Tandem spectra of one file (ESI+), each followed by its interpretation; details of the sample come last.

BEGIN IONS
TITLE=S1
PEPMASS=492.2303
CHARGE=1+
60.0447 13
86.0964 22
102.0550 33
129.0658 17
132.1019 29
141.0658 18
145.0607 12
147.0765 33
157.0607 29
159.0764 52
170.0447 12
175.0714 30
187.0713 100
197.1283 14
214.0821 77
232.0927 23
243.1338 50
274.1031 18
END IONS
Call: Likely formula C19H33N5O10 ([M+H]+, ion C19H34N5O10+). Likely class: Polypeptides. (p = 0.98). Elutes at 2.5 min.
Structure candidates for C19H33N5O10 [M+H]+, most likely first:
  CC(C)CC(NC(=O)C(CCC(=O)O)NC(=O)CNC(=O)C(CO)NC(=O)C(N)CO)C(=O)O (in silico): 0.12
  none of these: 0.88
Assigned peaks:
  274.1031 C10H16N3O6+
  243.1338 C11H19N2O4+
  232.0927 C8H14N3O5+
  214.0821 C8H12N3O4+
  197.1283 C10H17N2O2+
  187.0713 C7H11N2O4+
  175.0714 C6H11N2O4+
  170.0447 C7H8NO4+
  159.0764 C6H11N2O3+
  157.0607 C6H9N2O3+
  147.0765 C5H11N2O3+
  145.0607 C5H9N2O3+
  141.0658 C6H9N2O2+
  132.1019 C6H14NO2+
  129.0658 C5H9N2O2+
  102.0550 C4H8NO2+
  86.0964 C5H12N+
  60.0447 C2H6NO+

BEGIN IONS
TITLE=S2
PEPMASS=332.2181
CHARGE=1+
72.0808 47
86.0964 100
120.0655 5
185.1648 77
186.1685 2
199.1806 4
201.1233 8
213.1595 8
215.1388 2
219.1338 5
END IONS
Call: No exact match. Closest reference: H-Leu-Ile-OH, CCC(C)C(NC(=O)C(N)CC(C)C)C(=O)O ([M+H]+ 245.1860), shifted by +87.0320 (+C3H5NO2). Likely C15H29N3O5, observed as [M+H]+. Treat the relationship as a lead only. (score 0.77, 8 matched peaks). Elutes at 2.5 min.
Assigned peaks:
  219.1338 C9H19N2O4+
  199.1806 C11H23N2O+
  185.1648 C10H21N2O+
  86.0964 C5H12N+
  72.0808 C4H10N+

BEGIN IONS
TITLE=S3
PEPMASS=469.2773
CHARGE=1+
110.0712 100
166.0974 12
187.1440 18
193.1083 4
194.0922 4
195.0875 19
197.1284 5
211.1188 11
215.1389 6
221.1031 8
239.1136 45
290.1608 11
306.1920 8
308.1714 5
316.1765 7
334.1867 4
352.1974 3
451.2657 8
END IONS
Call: Likely formula C21H36N6O6 ([M+H]+, ion C21H37N6O6+). (p = 0.99). Elutes at 2.5 min.
Structure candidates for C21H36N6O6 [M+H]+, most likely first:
  CC(C)CC(NC(=O)C(NC(=O)C(N)Cc1cnc[nH]1)C(C)O)C(=O)NC(C(=O)O)C(C)C (in silico): 0.14
  CCC(C)C(NC(=O)C(NC(=O)C(N)Cc1cnc[nH]1)C(C)O)C(=O)NC(C(=O)O)C(C)C (in silico): 0.06
  none of these: 0.80
Assigned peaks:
  451.2657 C21H35N6O5+
  316.1765 C15H26NO6+
  308.1714 C14H22N5O3+
  239.1136 C10H15N4O3+
  221.1031 C10H13N4O2+
  215.1389 C10H19N2O3+
  211.1188 C9H15N4O2+
  197.1284 C10H17N2O2+
  195.0875 C8H11N4O2+
  194.0922 C9H12N3O2+
  193.1083 C9H13N4O+
  187.1440 C9H19N2O2+
  166.0974 C8H12N3O+
  110.0712 C5H8N3+

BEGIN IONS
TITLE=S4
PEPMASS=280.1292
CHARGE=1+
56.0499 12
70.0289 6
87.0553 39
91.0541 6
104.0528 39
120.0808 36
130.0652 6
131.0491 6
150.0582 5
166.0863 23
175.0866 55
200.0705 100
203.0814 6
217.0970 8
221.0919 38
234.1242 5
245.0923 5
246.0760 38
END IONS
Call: [M+H]+, C13H17N3O4, NC(=O)CC(N)C(=O)NC(Cc1ccccc1)C(=O)O, asparaginyl-phenylalanine [level 2]. Compound class: Organic acids and derivatives > Carboxylic acids and derivatives. Elutes at 2.5 min.
Assigned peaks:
  245.0923 C13H13N2O3+
  234.1242 C12H16N3O2+
  221.0919 C11H13N2O3+ (piece *C(N)C(=O)NC(Cc1ccccc1)C(=O)O)
  217.0970 C12H13N2O2+
  203.0814 C11H11N2O2+
  200.0705 C12H10NO2+
  175.0866 C10H11N2O+
  166.0863 C9H12NO2+ (piece *NC(Cc1ccccc1)C(=O)O)
  131.0491 C9H7O+
  130.0652 C9H8N+
  120.0808 C8H10N+ phenylalanine immonium
  91.0541 C7H7+ benzyl/tropylium
  87.0553 C3H7N2O+
  70.0289 C3H4NO+

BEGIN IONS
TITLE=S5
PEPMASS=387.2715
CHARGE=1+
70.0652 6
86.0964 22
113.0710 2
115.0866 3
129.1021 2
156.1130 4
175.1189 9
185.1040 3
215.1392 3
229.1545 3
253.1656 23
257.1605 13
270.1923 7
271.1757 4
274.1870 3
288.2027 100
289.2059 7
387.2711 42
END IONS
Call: Likely formula C17H34N6O4 ([M+H]+, ion C17H35N6O4+). Likely class: Polypeptides. (p = 0.99). Elutes at 2.5 min.
Assigned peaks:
  387.2711 precursor
  288.2027 C12H26N5O3+
  271.1757 C12H23N4O3+
  270.1923 C12H24N5O2+
  257.1605 C11H21N4O3+
  253.1656 C12H21N4O2+
  175.1189 C6H15N4O2+
  86.0964 C5H12N+
  70.0652 C4H8N+

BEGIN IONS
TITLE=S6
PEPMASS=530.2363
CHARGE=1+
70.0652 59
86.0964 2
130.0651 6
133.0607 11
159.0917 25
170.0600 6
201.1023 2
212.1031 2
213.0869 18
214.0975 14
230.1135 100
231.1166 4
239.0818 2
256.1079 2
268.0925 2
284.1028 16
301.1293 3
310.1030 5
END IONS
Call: Likely formula C24H31N7O7 ([M+H]+, ion C24H32N7O7+). (p = 1.00). Elutes at 2.6 min.
Structure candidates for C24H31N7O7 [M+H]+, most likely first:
  NC(=O)CC(NC(=O)C1CCCN1C(=O)C(CC(N)=O)NC(=O)C(N)Cc1c[nH]c2ccccc12)C(=O)O (in silico): 0.24
  none of these: 0.76
Assigned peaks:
  310.1030 C13H16N3O6+
  284.1028 C15H14N3O3+
  230.1135 C9H16N3O4+
  214.0975 C12H12N3O+
  213.0869 C9H13N2O4+
  170.0600 C11H8NO+
  159.0917 C10H11N2+
  133.0607 C4H9N2O3+
  130.0651 C9H8N+
  70.0652 C4H8N+

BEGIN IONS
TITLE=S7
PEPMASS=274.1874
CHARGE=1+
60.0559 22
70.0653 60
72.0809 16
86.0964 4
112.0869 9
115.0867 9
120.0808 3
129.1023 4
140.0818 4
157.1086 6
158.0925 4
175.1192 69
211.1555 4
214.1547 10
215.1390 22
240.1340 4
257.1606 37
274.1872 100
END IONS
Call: Likely formula C11H23N5O3 ([M+H]+, ion C11H24N5O3+). (p = 0.97). Elutes at 2.6 min.
Structure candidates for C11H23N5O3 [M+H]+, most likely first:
  Arg-Val, CC(C)C(NC(=O)C(N)CCCNC(=N)N)C(=O)O: 0.10
  none of these: 0.90
Assigned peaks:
  274.1872 precursor
  257.1606 C11H21N4O3+
  215.1390 C10H19N2O3+
  214.1547 C10H20N3O2+
  211.1555 C10H19N4O+
  175.1192 C6H15N4O2+
  158.0925 C6H12N3O2+
  157.1086 C6H13N4O+
  140.0818 C6H10N3O+
  129.1023 C6H13N2O+
  120.0808 C8H10N+
  115.0867 C5H11N2O+
  112.0869 C5H10N3+
  86.0964 C5H12N+
  72.0809 C4H10N+
  70.0653 C4H8N+

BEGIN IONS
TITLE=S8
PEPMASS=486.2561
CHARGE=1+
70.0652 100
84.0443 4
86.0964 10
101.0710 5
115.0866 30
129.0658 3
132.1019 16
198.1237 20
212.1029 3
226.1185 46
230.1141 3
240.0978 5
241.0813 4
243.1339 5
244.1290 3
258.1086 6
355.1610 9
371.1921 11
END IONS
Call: Likely formula C21H35N5O8 ([M+H]+, ion C21H36N5O8+). Likely class: Polypeptides. (p = 0.96). Elutes at 2.6 min.
Structure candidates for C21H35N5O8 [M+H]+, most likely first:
  CC(C)CC(NC(=O)C(CCC(N)=O)NC(=O)C1CCCN1)C(=O)NC(CCC(=O)O)C(=O)O (in silico): 0.08
  CCC(C)C(NC(=O)C(CCC(N)=O)NC(=O)C1CCCN1)C(=O)NC(CCC(=O)O)C(=O)O (in silico): 0.06
  none of these: 0.86
Assigned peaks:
  371.1921 C16H27N4O6+
  355.1610 C15H23N4O6+
  258.1086 C10H16N3O5+
  243.1339 C11H19N2O4+
  241.0813 C10H13N2O5+
  240.0978 C10H14N3O4+
  226.1185 C10H16N3O3+
  198.1237 C9H16N3O2+
  132.1019 C6H14NO2+
  115.0866 C5H11N2O+
  101.0710 C4H9N2O+
  86.0964 C5H12N+
  70.0652 C4H8N+

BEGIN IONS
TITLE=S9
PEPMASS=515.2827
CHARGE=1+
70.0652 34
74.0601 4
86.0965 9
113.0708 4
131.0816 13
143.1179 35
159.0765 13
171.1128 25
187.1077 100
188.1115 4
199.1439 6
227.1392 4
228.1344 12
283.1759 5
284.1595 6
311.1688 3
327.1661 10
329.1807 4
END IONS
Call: Likely formula C22H38N6O8 ([M+H]+, ion C22H39N6O8+). Likely class: Polypeptides. (p = 0.96). Elutes at 2.6 min.
Assigned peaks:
  327.1661 C14H23N4O5+
  228.1344 C10H18N3O3+
  199.1439 C10H19N2O2+
  187.1077 C8H15N2O3+
  171.1128 C8H15N2O2+
  159.0765 C6H11N2O3+
  143.1179 C7H15N2O+
  131.0816 C5H11N2O2+
  86.0965 C5H12N+
  70.0652 C4H8N+

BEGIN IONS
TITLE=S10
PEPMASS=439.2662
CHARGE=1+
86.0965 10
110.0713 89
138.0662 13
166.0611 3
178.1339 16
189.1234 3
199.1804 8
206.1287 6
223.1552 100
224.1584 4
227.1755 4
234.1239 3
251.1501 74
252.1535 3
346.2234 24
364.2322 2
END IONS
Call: Likely formula C20H34N6O5 ([M+H]+, ion C20H35N6O5+). Likely class: Polypeptides. (p = 1.00). Elutes at 2.6 min.
Assigned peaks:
  346.2234 C18H28N5O2+
  251.1501 C12H19N4O2+
  227.1755 C12H23N2O2+
  223.1552 C11H19N4O+
  206.1287 C11H16N3O+
  199.1804 C11H23N2O+
  178.1339 C10H16N3+
  138.0662 C6H8N3O+
  110.0713 C5H8N3+
  86.0965 C5H12N+

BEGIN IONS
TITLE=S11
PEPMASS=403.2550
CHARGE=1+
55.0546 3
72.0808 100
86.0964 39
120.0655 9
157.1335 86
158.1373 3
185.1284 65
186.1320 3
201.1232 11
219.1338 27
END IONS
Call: Likely formula C18H34N4O6 ([M+H]+, ion C18H35N4O6+). Likely class: Polypeptides. (p = 0.98). Elutes at 2.7 min.
Assigned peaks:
  219.1338 C9H19N2O4+
  201.1232 C9H17N2O3+
  185.1284 C9H17N2O2+
  157.1335 C8H17N2O+
  120.0655 C4H10NO3+
  86.0964 C5H12N+
  72.0808 C4H10N+

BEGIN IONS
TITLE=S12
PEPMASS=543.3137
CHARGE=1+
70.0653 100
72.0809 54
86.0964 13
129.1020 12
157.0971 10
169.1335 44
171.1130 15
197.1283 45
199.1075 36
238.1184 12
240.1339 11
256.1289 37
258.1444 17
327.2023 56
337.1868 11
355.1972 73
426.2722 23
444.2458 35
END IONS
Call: Likely formula C24H42N6O8 ([M+H]+, ion C24H43N6O8+). (p = 0.98). Elutes at 2.7 min.
Structure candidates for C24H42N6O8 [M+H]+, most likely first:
  CC(NC(=O)C(NC(=O)CNC(=O)C(NC(=O)C1CCCN1C(=O)C(N)C(C)C)C(C)O)C(C)C)C(=O)O (in silico): 0.19
  none of these: 0.81
Assigned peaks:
  444.2458 C19H34N5O7+
  355.1972 C16H27N4O5+
  337.1868 C16H25N4O4+
  258.1444 C11H20N3O4+
  256.1289 C11H18N3O4+
  240.1339 C11H18N3O3+
  238.1184 C11H16N3O3+
  199.1075 C9H15N2O3+
  197.1283 C10H17N2O2+
  171.1130 C8H15N2O2+
  169.1335 C9H17N2O+
  157.0971 C7H13N2O2+
  129.1020 C6H13N2O+
  86.0964 C5H12N+
  72.0809 C4H10N+
  70.0653 C4H8N+

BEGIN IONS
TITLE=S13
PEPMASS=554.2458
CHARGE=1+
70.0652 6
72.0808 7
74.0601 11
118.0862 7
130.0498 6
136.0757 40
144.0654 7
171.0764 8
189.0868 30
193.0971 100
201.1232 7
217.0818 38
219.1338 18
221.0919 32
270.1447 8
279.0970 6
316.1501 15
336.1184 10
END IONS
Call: Likely formula C24H35N5O10 ([M+H]+, ion C24H36N5O10+). (p = 0.99). Elutes at 2.7 min.
Structure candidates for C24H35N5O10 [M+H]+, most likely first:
  CC(C)C(NC(=O)C(NC(=O)C(CC(=O)O)NC(=O)C(Cc1ccc(O)cc1)NC(=O)CN)C(C)O)C(=O)O (in silico): 0.19
  none of these: 0.81
Assigned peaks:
  336.1184 C15H18N3O6+
  316.1501 C13H22N3O6+
  279.0970 C13H15N2O5+
  270.1447 C12H20N3O4+
  221.0919 C11H13N2O3+
  219.1338 C9H19N2O4+
  217.0818 C8H13N2O5+
  201.1232 C9H17N2O3+
  193.0971 C10H13N2O2+
  189.0868 C7H13N2O4+
  171.0764 C7H11N2O3+
  144.0654 C6H10NO3+
  136.0757 C8H10NO+
  130.0498 C5H8NO3+
  118.0862 C5H12NO2+
  74.0601 C3H8NO+
  72.0808 C4H10N+
  70.0652 C4H8N+

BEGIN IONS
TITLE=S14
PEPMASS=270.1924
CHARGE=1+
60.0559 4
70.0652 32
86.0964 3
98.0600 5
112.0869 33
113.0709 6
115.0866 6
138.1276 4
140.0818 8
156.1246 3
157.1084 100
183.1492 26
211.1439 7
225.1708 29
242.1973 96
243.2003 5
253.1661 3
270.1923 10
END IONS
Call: Tentative composition C12H24N5O2+. (p = 0.83). Elutes at 2.7 min.
Assigned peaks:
  270.1923 precursor
  242.1973 C11H24N5O+
  225.1708 C11H21N4O+
  211.1439 C11H19N2O2+
  183.1492 C10H19N2O+
  157.1084 C6H13N4O+
  140.0818 C6H10N3O+
  115.0866 C5H11N2O+
  113.0709 C5H9N2O+
  112.0869 C5H10N3+
  98.0600 C5H8NO+
  70.0652 C4H8N+

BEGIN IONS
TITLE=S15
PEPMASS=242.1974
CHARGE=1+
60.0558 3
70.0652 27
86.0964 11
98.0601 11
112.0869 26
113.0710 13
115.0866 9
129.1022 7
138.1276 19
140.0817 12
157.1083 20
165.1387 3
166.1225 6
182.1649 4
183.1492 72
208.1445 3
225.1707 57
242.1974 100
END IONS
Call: The ion is C11H24N5O+. Likely class: Carboxylic acids and derivatives. (p = 0.95) Possibly an in-source product of S14. Elutes at 2.7 min.
Assigned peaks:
  242.1974 precursor
  225.1707 C11H21N4O+
  183.1492 C10H19N2O+
  182.1649 C10H20N3+
  165.1387 C10H17N2+
  157.1083 C6H13N4O+
  140.0817 C6H10N3O+
  138.1276 C9H16N+
  129.1022 C6H13N2O+
  115.0866 C5H11N2O+
  113.0710 C5H9N2O+
  112.0869 C5H10N3+
  98.0601 C5H8NO+
  86.0964 C5H12N+
  70.0652 C4H8N+

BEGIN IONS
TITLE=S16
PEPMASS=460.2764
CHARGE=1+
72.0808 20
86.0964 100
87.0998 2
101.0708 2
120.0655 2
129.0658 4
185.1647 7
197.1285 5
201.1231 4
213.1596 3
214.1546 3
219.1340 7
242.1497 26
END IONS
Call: The ion is C20H38N5O7+. (p = 0.97). Elutes at 2.7 min.
Assigned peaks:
  242.1497 C11H20N3O3+
  219.1340 C9H19N2O4+
  201.1231 C9H17N2O3+
  197.1285 C10H17N2O2+
  185.1647 C10H21N2O+
  86.0964 C5H12N+
  72.0808 C4H10N+

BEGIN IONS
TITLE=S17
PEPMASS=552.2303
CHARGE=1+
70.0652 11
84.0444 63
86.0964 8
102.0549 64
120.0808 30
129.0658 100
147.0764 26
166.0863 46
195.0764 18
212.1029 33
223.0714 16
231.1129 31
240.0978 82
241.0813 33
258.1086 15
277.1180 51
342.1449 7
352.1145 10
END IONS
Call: Likely formula C24H33N5O10 ([M+H]+, ion C24H34N5O10+). Likely class: Polypeptides. (p = 0.98). Elutes at 2.7 min.
Structure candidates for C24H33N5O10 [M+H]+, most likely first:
  NC(=O)CCC(NC(=O)C(N)CCC(=O)O)C(=O)NC(CCC(=O)O)C(=O)NC(Cc1ccccc1)C(=O)O (in silico): 0.07
  NC(=O)CCC(N)C(=O)NC(CCC(=O)O)C(=O)NC(CCC(=O)O)C(=O)NC(Cc1ccccc1)C(=O)O (in silico): 0.04
  none of these: 0.89
Assigned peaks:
  352.1145 C15H18N3O7+
  342.1449 C18H20N3O4+
  277.1180 C14H17N2O4+
  258.1086 C10H16N3O5+
  241.0813 C10H13N2O5+
  240.0978 C10H14N3O4+
  231.1129 C13H15N2O2+
  223.0714 C10H11N2O4+
  212.1029 C9H14N3O3+
  195.0764 C9H11N2O3+
  166.0863 C9H12NO2+
  147.0764 C5H11N2O3+
  129.0658 C5H9N2O2+
  120.0808 C8H10N+
  102.0549 C4H8NO2+
  86.0964 C5H12N+
  84.0444 C4H6NO+
  70.0652 C4H8N+

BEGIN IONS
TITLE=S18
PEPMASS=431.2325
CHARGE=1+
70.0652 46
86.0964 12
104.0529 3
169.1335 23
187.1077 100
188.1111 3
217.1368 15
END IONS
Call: Likely formula C19H34N4O5S ([M+H]+, ion C19H35N4O5S+). Likely class: Polypeptides. (p = 0.99). Elutes at 2.7 min.
Assigned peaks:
  217.1368 C10H21N2OS+
  187.1077 C8H15N2O3+
  169.1335 C9H17N2O+
  86.0964 C5H12N+
  70.0652 C4H8N+

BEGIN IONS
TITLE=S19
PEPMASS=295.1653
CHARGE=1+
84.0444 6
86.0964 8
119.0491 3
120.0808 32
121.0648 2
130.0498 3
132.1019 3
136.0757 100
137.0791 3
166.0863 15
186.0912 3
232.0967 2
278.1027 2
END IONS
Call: Neutral formula C15H22N2O4 ([M+H]+); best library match H-Tyr-Leu-OH, SMILES CC(C)CC(NC(=O)C(N)Cc1ccc(O)cc1)C(=O)O. Stereochemistry is not determined. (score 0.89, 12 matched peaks). Elutes at 2.7 min.
Assigned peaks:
  166.0863 C9H12NO2+
  136.0757 C8H10NO+
  132.1019 C6H14NO2+
  121.0648 C8H9O+
  120.0808 C8H10N+
  119.0491 C8H7O+
  86.0964 C5H12N+
  84.0444 C4H6NO+

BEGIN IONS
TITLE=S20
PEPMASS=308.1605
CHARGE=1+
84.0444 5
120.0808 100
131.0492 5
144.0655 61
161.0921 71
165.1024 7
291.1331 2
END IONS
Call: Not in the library, but it fragments like Phe-Gln (NC(=O)CCC(NC(=O)C(N)Cc1ccccc1)C(=O)O) offset by +14.0157 = +CH2. Formula C15H21N3O4, [M+H]+. Most simply one more CH2 (methylated form or homolog), position undetermined. The link is tentative. Elutes at 2.8 min.
Assigned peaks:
  291.1331 C15H19N2O4+
  165.1024 C9H13N2O+
  161.0921 C6H13N2O3+
  144.0655 C6H10NO3+
  131.0492 C9H7O+
  120.0808 C8H10N+
  84.0444 C4H6NO+

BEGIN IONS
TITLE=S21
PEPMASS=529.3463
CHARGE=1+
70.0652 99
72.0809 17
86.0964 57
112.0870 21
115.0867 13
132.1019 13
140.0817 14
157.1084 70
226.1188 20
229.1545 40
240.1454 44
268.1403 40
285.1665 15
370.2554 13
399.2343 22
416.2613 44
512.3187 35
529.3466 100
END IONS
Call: Tentative composition C23H45N8O6+. (p = 0.77). Elutes at 2.8 min.
Assigned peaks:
  529.3466 precursor
  512.3187 C23H42N7O6+
  416.2613 C17H34N7O5+
  399.2343 C17H31N6O5+
  370.2554 C16H32N7O3+
  285.1665 C11H21N6O3+
  268.1403 C11H18N5O3+
  240.1454 C10H18N5O2+
  229.1545 C11H21N2O3+
  226.1188 C10H16N3O3+
  157.1084 C6H13N4O+
  140.0817 C6H10N3O+
  132.1019 C6H14NO2+
  115.0867 C5H11N2O+
  112.0870 C5H10N3+
  86.0964 C5H12N+
  72.0809 C4H10N+
  70.0652 C4H8N+

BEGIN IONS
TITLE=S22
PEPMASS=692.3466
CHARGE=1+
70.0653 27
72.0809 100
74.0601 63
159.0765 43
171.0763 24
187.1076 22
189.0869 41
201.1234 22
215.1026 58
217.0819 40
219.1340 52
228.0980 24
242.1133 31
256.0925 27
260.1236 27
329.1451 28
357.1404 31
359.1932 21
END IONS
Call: Likely formula C28H49N7O13 ([M+H]+, ion C28H50N7O13+). (p = 0.98). Elutes at 2.8 min.
Assigned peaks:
  359.1932 C15H27N4O6+
  357.1404 C14H21N4O7+
  260.1236 C10H18N3O5+
  256.0925 C10H14N3O5+
  242.1133 C10H16N3O4+
  228.0980 C9H14N3O4+
  219.1340 C9H19N2O4+
  217.0819 C8H13N2O5+
  215.1026 C9H15N2O4+
  201.1234 C9H17N2O3+
  189.0869 C7H13N2O4+
  187.1076 C8H15N2O3+
  171.0763 C7H11N2O3+
  159.0765 C6H11N2O3+
  74.0601 C3H8NO+
  72.0809 C4H10N+
  70.0653 C4H8N+

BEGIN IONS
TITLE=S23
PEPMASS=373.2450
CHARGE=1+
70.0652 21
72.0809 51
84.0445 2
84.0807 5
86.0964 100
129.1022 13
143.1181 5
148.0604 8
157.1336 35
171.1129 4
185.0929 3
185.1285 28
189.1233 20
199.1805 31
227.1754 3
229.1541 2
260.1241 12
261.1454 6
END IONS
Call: Likely formula C17H32N4O5 ([M+H]+, ion C17H33N4O5+). Likely class: Polypeptides. (p = 0.93). Elutes at 2.8 min.
Structure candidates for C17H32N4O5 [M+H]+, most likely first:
  CCC(C)C(NC(=O)C(C)NC(=O)C(N)C(C)C)C(=O)NC(C)C(=O)O: 0.09
  CCC(C)C(NC(=O)C(NC(=O)C(C)N)C(C)C)C(=O)NC(C)C(=O)O: 0.06
  CCC(C)C(NC(=O)CN)C(=O)NC(CC(C)C)C(=O)NC(C)C(=O)O: 0.05
  none of these: 0.80
Assigned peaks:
  261.1454 C11H21N2O5+
  260.1241 C10H18N3O5+
  199.1805 C11H23N2O+
  189.1233 C8H17N2O3+
  185.1285 C9H17N2O2+
  171.1129 C8H15N2O2+
  157.1336 C8H17N2O+
  148.0604 C5H10NO4+
  143.1181 C7H15N2O+
  129.1022 C6H13N2O+
  86.0964 C5H12N+
  84.0807 C5H10N+
  72.0809 C4H10N+
  70.0652 C4H8N+

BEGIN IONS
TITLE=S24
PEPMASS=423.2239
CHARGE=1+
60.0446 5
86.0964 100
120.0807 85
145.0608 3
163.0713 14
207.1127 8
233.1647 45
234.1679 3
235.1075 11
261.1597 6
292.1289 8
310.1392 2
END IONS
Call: Likely formula C20H30N4O6 ([M+H]+, ion C20H31N4O6+). Likely class: Polypeptides. (p = 0.98). Elutes at 2.8 min.
Structure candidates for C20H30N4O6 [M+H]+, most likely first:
  CCC(C)C(NC(=O)C(N)Cc1ccccc1)C(=O)NC(CO)C(=O)NCC(=O)O (in silico): 0.18
  none of these: 0.82
Assigned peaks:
  292.1289 C14H18N3O4+
  261.1597 C15H21N2O2+
  235.1075 C12H15N2O3+
  233.1647 C14H21N2O+
  207.1127 C11H15N2O2+
  163.0713 C5H11N2O4+
  120.0807 C8H10N+
  86.0964 C5H12N+
  60.0446 C2H6NO+

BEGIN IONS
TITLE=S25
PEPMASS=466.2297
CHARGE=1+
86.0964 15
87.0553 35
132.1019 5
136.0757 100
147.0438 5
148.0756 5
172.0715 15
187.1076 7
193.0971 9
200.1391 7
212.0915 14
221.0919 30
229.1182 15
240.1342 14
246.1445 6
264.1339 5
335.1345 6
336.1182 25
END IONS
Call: Likely formula C21H31N5O7 ([M+H]+, ion C21H32N5O7+). Likely class: Polypeptides. (p = 0.94). Elutes at 2.8 min.
Structure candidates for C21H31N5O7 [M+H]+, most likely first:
  CC(C)CC(NC(=O)C(CC(N)=O)NC(=O)C(Cc1ccc(O)cc1)NC(=O)CN)C(=O)O (in silico): 0.08
  CCC(C)C(NC(=O)C(CC(N)=O)NC(=O)C(Cc1ccc(O)cc1)NC(=O)CN)C(=O)O (in silico): 0.03
  none of these: 0.89
Assigned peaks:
  336.1182 C15H18N3O6+
  335.1345 C15H19N4O5+
  264.1339 C13H18N3O3+
  246.1445 C10H20N3O4+
  240.1342 C11H18N3O3+
  229.1182 C10H17N2O4+
  221.0919 C11H13N2O3+
  212.0915 C10H14NO4+
  200.1391 C9H18N3O2+
  193.0971 C10H13N2O2+
  187.1076 C8H15N2O3+
  172.0715 C6H10N3O3+
  148.0756 C9H10NO+
  147.0438 C9H7O2+
  136.0757 C8H10NO+
  132.1019 C6H14NO2+
  87.0553 C3H7N2O+
  86.0964 C5H12N+

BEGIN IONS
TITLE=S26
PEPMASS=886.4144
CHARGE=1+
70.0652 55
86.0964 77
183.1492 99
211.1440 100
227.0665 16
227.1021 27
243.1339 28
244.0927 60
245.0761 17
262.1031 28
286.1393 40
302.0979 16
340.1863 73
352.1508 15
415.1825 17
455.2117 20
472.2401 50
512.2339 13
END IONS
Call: Likely formula C37H59N9O16 ([M+H]+, ion C37H60N9O16+). (p = 0.92). Elutes at 2.8 min.
Assigned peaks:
  340.1863 C16H26N3O5+
  302.0979 C11H16N3O7+
  286.1393 C12H20N3O5+
  262.1031 C9H16N3O6+
  245.0761 C9H13N2O6+
  244.0927 C9H14N3O5+
  243.1339 C11H19N2O4+
  227.1021 C10H15N2O4+
  227.0665 C9H11N2O5+
  211.1440 C11H19N2O2+
  183.1492 C10H19N2O+
  86.0964 C5H12N+
  70.0652 C4H8N+

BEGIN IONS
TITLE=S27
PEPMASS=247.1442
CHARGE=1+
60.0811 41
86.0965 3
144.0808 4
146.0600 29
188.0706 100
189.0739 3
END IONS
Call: The ion is C14H19N2O2+. Likely class: Carboxylic acids and derivatives. (p = 1.00). Elutes at 2.8 min.
Assigned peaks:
  188.0706 C11H10NO2+
  146.0600 C9H8NO+
  144.0808 C10H10N+
  60.0811 C3H10N+

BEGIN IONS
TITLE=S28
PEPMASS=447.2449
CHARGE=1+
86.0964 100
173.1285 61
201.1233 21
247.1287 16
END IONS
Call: Likely formula C19H34N4O8 ([M+H]+, ion C19H35N4O8+). (p = 1.00). Elutes at 2.9 min.
Assigned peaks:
  247.1287 C10H19N2O5+
  201.1233 C9H17N2O3+
  173.1285 C8H17N2O2+
  86.0964 C5H12N+

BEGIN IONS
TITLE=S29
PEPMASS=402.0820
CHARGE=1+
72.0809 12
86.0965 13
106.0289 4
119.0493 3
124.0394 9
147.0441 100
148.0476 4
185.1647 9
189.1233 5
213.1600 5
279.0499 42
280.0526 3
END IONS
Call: The ion is C19H16NO9+. Likely class: Carboxylic acids and derivatives. (p = 0.98). Elutes at 2.9 min.
Assigned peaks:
  279.0499 C13H11O7+
  147.0441 C9H7O2+
  124.0394 C6H6NO2+

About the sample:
Study organism: Mammalia
Acquired on: Q Exactive
Method: LC-MS/MS, Q Exactive, DDA
Extract: 50% methanol
Material: in vitro digested food
Project: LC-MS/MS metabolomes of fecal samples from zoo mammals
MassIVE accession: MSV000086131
